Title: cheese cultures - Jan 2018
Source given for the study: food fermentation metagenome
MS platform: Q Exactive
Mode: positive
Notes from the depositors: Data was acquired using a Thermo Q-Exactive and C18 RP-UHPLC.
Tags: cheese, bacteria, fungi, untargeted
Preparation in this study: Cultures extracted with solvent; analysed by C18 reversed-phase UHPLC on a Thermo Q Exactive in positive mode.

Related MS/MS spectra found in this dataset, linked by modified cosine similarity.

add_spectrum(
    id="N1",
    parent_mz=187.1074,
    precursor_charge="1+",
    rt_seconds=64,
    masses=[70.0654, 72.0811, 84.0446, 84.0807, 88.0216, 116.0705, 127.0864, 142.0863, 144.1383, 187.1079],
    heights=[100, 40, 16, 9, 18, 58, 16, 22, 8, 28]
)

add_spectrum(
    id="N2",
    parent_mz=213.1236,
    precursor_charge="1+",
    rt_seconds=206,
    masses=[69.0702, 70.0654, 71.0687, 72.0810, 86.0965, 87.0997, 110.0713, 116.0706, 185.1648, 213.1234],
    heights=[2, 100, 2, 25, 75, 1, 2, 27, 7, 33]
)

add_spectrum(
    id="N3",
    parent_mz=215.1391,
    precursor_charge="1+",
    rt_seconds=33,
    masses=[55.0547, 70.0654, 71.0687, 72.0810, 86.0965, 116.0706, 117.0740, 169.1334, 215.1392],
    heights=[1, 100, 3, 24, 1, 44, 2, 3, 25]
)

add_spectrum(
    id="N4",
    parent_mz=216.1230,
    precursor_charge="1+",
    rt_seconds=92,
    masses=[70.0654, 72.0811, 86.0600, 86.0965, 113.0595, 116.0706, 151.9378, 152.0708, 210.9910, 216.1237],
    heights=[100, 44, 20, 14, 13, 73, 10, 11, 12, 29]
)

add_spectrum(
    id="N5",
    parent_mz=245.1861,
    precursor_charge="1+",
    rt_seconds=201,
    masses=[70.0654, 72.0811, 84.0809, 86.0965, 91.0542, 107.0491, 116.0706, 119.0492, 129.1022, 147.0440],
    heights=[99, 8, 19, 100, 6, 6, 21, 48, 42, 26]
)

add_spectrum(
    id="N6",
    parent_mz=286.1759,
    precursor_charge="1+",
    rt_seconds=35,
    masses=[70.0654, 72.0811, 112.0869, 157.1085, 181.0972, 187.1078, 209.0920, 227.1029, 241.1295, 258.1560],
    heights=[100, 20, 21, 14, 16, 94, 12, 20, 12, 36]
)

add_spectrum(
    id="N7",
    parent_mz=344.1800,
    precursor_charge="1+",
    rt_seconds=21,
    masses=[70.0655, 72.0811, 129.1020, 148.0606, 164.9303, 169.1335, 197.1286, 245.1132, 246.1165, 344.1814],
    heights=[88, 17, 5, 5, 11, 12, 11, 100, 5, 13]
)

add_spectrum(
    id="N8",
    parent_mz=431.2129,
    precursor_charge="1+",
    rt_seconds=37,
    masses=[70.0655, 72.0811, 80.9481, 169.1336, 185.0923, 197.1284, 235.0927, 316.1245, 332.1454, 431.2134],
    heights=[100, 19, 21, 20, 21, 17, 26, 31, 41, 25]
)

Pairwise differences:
N3 - N2: 2.0156 (+H2)
N7 - N3: 129.0409 (+C5H7NO3)
N4 - N3: 0.9839 (+O -HN)
N3 - N1: 28.0318 (+C2H4)
N5 - N2: 32.0626 (+C2H8)
N8 - N7: 87.0329 (+C3H5NO2)
N7 - N6: 58.0041 (+C2H2O2)

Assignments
N3: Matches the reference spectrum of H-Pro-Val-OH. Formula C10H18N2O3, ion [M+H]+, structure CC(C)C(NC(=O)C1CCCN1)C(=O)O.
N2: The ion is C10H17N2O3+. Class: Carboxylic acids and derivatives. Possibly formed in the source.
N7: C15H26N3O6+; most likely C15H25N3O6 as [M+H]+. No structure assigned. Class: Polypeptides.
N4: C10H18NO4+; most likely C10H17NO4 as [M+H]+. No structure assigned. Class: Carboxylic acids and derivatives.
N1: The ion is C8H15N2O3+. Class: Carboxylic acids and derivatives.
N5: C12H25N2O3+; most likely C12H24N2O3 as [M+H]+. No structure assigned. Class: Carboxylic acids and derivatives.
N8: C18H31N4O8+; most likely C18H30N4O8 as [M+H]+. No structure assigned. Class: Polypeptides.
N6: C13H24N3O4+; most likely C13H23N3O4 as [M+H]+. No structure assigned.
